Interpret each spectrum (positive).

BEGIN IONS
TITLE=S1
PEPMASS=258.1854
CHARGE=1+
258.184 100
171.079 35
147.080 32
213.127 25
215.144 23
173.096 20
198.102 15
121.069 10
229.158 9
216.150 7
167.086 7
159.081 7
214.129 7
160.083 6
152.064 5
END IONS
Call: The ion is C17H24NO+. Estimated probability 1.00. tR 4.7 min.
Annotated peaks: 147.080 = C10H11O+ (C7H13N lost); 159.081 = C11H11O+ (C6H13N lost); 171.079 = C12H11O+ (C5H13N lost); 173.096 = C12H13O+ (C5H11N lost); 213.127 = C15H17O+ (C2H7N lost); 215.144 = C15H19O+ (C2H5N lost); 229.158 = C16H21O+ (CH3N lost); 258.184 = precursor

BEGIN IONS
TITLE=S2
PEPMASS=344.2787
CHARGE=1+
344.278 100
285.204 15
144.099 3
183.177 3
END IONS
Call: The ion is C19H38NO4+. Estimated probability 0.99. tR 6.7 min.
Annotated peaks: 285.204 = C16H29O4+ (C3H9N lost); 344.278 = precursor

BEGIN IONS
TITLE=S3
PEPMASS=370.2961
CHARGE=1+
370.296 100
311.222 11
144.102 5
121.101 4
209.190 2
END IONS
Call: The ion is C21H40NO4+. Estimated probability 1.00. tR 7.1 min.
Annotated peaks: 121.101 = C9H13+; 144.102 = C7H14NO2+; 209.190 = C14H25O+ (C7H15NO3 lost); 311.222 = C18H31O4+ (C3H9N lost); 370.296 = precursor

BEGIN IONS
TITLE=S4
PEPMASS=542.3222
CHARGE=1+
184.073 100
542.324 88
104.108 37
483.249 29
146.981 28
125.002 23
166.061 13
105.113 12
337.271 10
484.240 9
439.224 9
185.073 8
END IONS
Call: The ion is C26H50NNaO7P+. Estimated probability 0.97. tR 7.5 min.
Annotated peaks: 104.108 = C5H14NO+; 146.981 = C2H5NaO4P+; 439.224 = C21H37NaO6P+ (C5H13NO lost); 483.249 = C23H41NaO7P+ (C3H9N lost); 484.240 = C22H40NNaO7P+ (C4H10 lost); 542.324 = precursor

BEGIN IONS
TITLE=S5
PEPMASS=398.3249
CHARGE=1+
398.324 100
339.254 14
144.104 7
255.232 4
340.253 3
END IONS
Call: The ion is C23H44NO4+. Estimated probability 0.95. tR 8.2 min.
Annotated peaks: 255.232 = C16H31O2+ (C7H13NO2 lost); 339.254 = C20H35O4+ (C3H9N lost); 398.324 = precursor

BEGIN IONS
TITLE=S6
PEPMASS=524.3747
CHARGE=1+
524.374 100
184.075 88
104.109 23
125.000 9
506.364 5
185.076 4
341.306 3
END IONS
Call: C26H54NO7P, seen as [M+H]+: LPC 18:0. tR 8.5 min.
Annotated peaks: 104.109 = C5H14NO+; 341.306 = C21H41O3+ (C5H14NO4P lost); 506.364 = C26H53NO6P+ (H2O lost); 524.374 = precursor

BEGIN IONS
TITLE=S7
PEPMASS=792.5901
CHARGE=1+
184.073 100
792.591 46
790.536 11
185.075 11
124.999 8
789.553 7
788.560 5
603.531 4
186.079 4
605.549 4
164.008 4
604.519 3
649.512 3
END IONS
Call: ether phosphatidylcholine; PC O-38:6; C46H82NO7P; [M+H]+. Sum composition; the individual chains are not resolved. tR 11.1 min.

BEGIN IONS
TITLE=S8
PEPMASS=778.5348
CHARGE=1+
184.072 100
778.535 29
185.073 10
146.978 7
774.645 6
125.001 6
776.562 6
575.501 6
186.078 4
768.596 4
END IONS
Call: Ion C44H77NO8P+, likely [M+H]+ of C44H76NO8P; structure open. Estimated probability 0.93. tR 11.7 min.
Annotated peaks: 575.501 = C37H67O4+; 778.535 = precursor

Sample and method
Species: Homo sapiens
Mass spectrometer: maXis
Clinical group: cystic fibrosis
Material: lung tissue
Extract: ethyl acetate:methanol:water 2:2:1
Data set: Cystic Fibrosis Human lung tissue
MassIVE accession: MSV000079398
